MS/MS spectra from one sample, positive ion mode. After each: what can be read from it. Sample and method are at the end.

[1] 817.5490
800.544/142 800.506/25 759.573/596 759.539/151(C46H71N4O5+ (loss of C2H2O2)) 759.525/25 758.575/111
758.461/44 757.507/133 757.449/30 744.542/73 744.456/237(C44H62N3O7+ (loss of C4H11N)) 744.440/44
718.533/43 688.396/212(C40H54N3O7+ (loss of C8H19N)) 632.329/228(C36H46N3O7+ (loss of C12H27N)) 576.250/86 526.292/82 519.266/245
518.270/37 518.247/37 503.293/24 362.289/31 235.205/33 219.174/999(C15H23O+)
203.138/61(C9H19N2O3+) 186.081/69 184.074/185 179.108/240(C11H15O2+)
Call: The ion is C48H73N4O7+. Elutes at 346 s.
Candidates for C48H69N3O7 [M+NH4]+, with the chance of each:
CC(C)(C)c1cc(Cn2c(=O)n(Cc3cc(C(C)(C)C)c(O)c(C(C)(C)C)c3)c(=O)n(Cc3cc(C(C)(C)C)c(O)c(C(C)(C)CO)c3)c2=O)cc(C(C)(C)C)c1O (in silico) 8%
CC(C)(C)c1cc(Cn2c(=O)n(Cc3cc(C(C)(C)C)c(O)c(C(C)(C)C)c3)c(=O)n(Cc3cc(C(C)(C)C)c(O)c(C(C)(C)C)c3O)c2=O)cc(C(C)(C)C)c1O (in silico) 6%
not listed 86%

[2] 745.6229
745.612/999 727.612/85(C42H84N2O5P+ (loss of H2O)) 684.568/23 604.602/598(C40H78NO2+ (loss of C2H8NO4P)) 604.540/24 586.592/181(C40H76NO+ (loss of C2H10NO5P))
364.358/15 264.269/33(C18H34N+) 184.073/50(C5H15NO4P+)
Call: The ion is C42H86N2O6P+. Elutes at 464 s.

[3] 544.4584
544.457/801(precursor) 383.315/679(C23H43O4+ (loss of C8H19NO2)) 355.285/999(C21H39O4+ (loss of C10H23NO2)) 327.253/130(C19H35O4+) 155.144/37 127.112/30
Call: C31H62NO6+; most likely C31H58O6 as [M+NH4]+. No structure assigned. Elutes at 392 s.

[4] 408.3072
408.310/616(precursor) 406.298/70 406.283/31 391.366/37 391.337/88 391.287/549(C24H39O4+ (loss of NH3))
391.225/47 373.303/33 362.308/154(C23H40NO2+ (loss of CH2O2)) 348.143/51 325.184/61 309.185/108
307.245/72(C23H31+ (loss of CH11NO4)) 307.176/30 279.160/60(C16H23O4+ (loss of C8H19N)) 266.173/229(C15H24NO3+ (loss of C9H18O)) 250.178/474 248.163/31
222.184/50(C14H24NO+ (loss of C10H18O3)) 221.174/351(C11H25O4+ (loss of C13H17N)) 220.167/71 206.152/62 195.122/165 192.136/40
178.123/49(C11H16NO+) 167.034/178(C8H7O4+) 150.087/38 149.023/999(C8H5O3+) 133.089/27 113.134/41(C8H17+)
100.113/115 94.029/55 89.060/51 84.080/33 81.020/57(CH5O4+) 71.089/79
Call: The ion is C24H42NO4+. Elutes at 183 s.

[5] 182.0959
182.097/740(precursor) 167.073/999 166.065/150(C12H8N+ (loss of CH4)) 165.030/22 140.058/25 140.046/25
139.055/64(C11H7+ (loss of C2H5N))
Call: C13H12N+; most likely C13H11N as [M+H]+. No structure assigned. Elutes at 27 s.

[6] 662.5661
662.572/999(precursor) 645.542/637(C41H73O5+ (loss of NH3)) 644.594/209 627.532/698(C41H71O4+ (loss of H2O + NH3)) 626.608/39 626.572/61
614.578/46 553.501/29(C38H65O2+ (loss of C3H11NO3)) 535.487/25 365.307/128(C23H41O3+) 363.288/385(C23H39O3+) 339.290/587(C21H39O3+)
337.272/117(C21H37O3+) 335.267/20 289.254/116(C20H33O+) 271.246/28 264.269/38(C18H34N+) 263.234/17
262.250/55 261.222/17 161.133/18 135.117/16
Call: C41H76NO5+; most likely C41H72O5 as [M+NH4]+. No structure assigned. Elutes at 467 s.

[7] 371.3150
371.315/921(precursor) 354.170/87 353.241/29 353.211/261 353.012/116 336.265/113
318.304/110 272.150/76 259.190/232(C14H27O4+ (loss of C8H16)) 251.012/49 241.189/240 208.093/67
147.066/243(C6H11O4+) 129.054/999(C6H9O3+) 123.076/68 111.044/268(C6H7O2+) 101.113/52 101.060/279(C5H9O2+)
100.113/309 88.120/43 88.111/48 88.076/29 83.052/42 71.087/39
59.063/686 57.078/58 55.063/46
Call: C22H43O4+; most likely C22H42O4 as [M+H]+. No structure assigned. Class: Fatty Acyls. Elutes at 208 s.
Candidates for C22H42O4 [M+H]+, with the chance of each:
Di(2-ethylhexyl) adipate, CCCCC(CC)COC(=O)CCCCC(=O)OCC(CC)CCCC 30%
Dioctyl adipate, CCCCCCCCOC(=O)CCCCC(=O)OCCCCCCCC 22%
bis(2-methylheptyl) hexanedioate, CCCCCC(C)COC(=O)CCCCC(=O)OCC(C)CCCCC 3%
not listed 45%

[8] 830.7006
830.702/999(precursor) 828.147/9 825.667/9 824.659/35 823.661/32 810.655/7
809.663/7 787.562/5 785.675/10(C47H94O6P+ (loss of CH3NO)) 778.603/5 772.623/19(C44H87NO7P+ (loss of C4H10)) 772.575/11
765.589/11 764.602/6 764.578/9 689.572/8 668.651/7 667.633/11
647.500/10(C36H72O7P+ (loss of C12H25N)) 385.271/9(C18H42O6P+) 186.076/23 185.076/34 184.073/116(C5H15NO4P+)
Call: ether phosphatidylcholine; PC O-40:1; C48H96NO7P; [M+H]+. Sum composition; the individual chains are not resolved. Elutes at 472 s.

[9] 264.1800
264.180/194(precursor) 247.156/999(C12H23O5+ (loss of NH3)) 247.077/36 229.143/203(C12H21O4+ (loss of H2O + NH3)) 204.114/28 189.114/97
175.133/27 157.086/173 139.076/185(C8H11O2+ (loss of C4H15NO3)) 137.985/29 133.067/26 131.072/121(C6H11O3+ (loss of C6H15NO2))
117.092/62(C6H13O2+ (loss of C6H13NO3)) 113.060/789(C6H9O2+ (loss of C6H17NO3)) 112.078/27 102.968/30 95.048/52(C6H7O+ (loss of C6H19NO4)) 73.068/25
73.031/80 59.053/143 57.036/53 55.021/132
Call: C12H26NO5+; most likely C12H22O5 as [M+NH4]+. No structure assigned. Elutes at 29 s.

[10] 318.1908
318.192/299(precursor) 301.164/321(C15H25O6+ (loss of NH3)) 113.060/999(C6H9O2+) 55.021/153
Call: The ion is best explained as C15H28NO6+. Elutes at 35 s.

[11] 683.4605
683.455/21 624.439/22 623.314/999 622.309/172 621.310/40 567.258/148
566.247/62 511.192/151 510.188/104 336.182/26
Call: Unassigned. Elutes at 277 s.

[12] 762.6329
760.151/92 186.078/277 185.076/545 184.073/999(C5H15NO4P+) 125.001/64(C2H6O4P+) 86.099/24
Call: [M+H]+ of PC O-35:0, C43H88NO7P (rule-based lipid annotation). Sum composition; the individual chains are not resolved. Elutes at 400 s.

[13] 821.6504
821.648/999(precursor) 819.019/5 763.603/7 762.576/208(C43H82NNaO6P+ (loss of C3H9N)) 638.584/114
Call: C46H91N2NaO6P+; most likely C46H91N2O6P as [M+Na]+. No structure assigned. Elutes at 455 s.

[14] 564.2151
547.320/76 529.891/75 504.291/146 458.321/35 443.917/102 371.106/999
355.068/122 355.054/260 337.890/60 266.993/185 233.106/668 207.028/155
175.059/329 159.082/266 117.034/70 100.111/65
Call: No confident match or formula. Elutes at 268 s.

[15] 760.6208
758.143/89 186.078/299 185.076/555 184.073/999(C5H15NO4P+) 125.000/69(C2H6O4P+) 86.098/28
Call: [M+H]+ of PC O-35:1, C43H86NO7P (rule-based lipid annotation). Elutes at 372 s.

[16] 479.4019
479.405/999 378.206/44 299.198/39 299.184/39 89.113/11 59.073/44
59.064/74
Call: No annotation. Elutes at 127 s.

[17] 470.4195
470.422/999(precursor) 453.398/58(C28H53O4+ (loss of NH3)) 453.312/58 453.216/93 435.382/334(C28H51O3+ (loss of H2O + NH3)) 417.371/257(C28H49O2+ (loss of 2 H2O + NH3))
411.180/44 399.381/120(C25H51O3+ (loss of C3H5NO)) 389.382/43 383.325/32 369.356/32 327.079/64
257.120/18 169.121/21 146.080/26 102.085/17 100.113/610 83.087/35(C6H11+)
Call: The ion is C28H56NO4+. Elutes at 205 s.

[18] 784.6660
784.660/484(precursor) 766.652/999(C46H88NO7+ (loss of H2O)) 643.597/23 622.609/69 604.601/465(C40H78NO2+ (loss of C6H12O6)) 588.607/21
586.590/125(C40H76NO+ (loss of C6H14O7)) 574.589/22 282.279/23 264.269/201(C18H34N+) 184.073/69
Call: The ion is C46H90NO8+. Class: Sphingolipids. Elutes at 472 s.

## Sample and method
Sample origin: Homo sapiens
Study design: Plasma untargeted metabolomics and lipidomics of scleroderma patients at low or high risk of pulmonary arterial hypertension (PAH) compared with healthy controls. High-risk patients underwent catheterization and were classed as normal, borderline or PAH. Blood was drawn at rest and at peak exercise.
Sample: material: plasma; clinical group: scleroderma, low risk of PAH; method: reversed-phase LC-MS, positive mode, QTOF; treatment: peak exercise
Dataset: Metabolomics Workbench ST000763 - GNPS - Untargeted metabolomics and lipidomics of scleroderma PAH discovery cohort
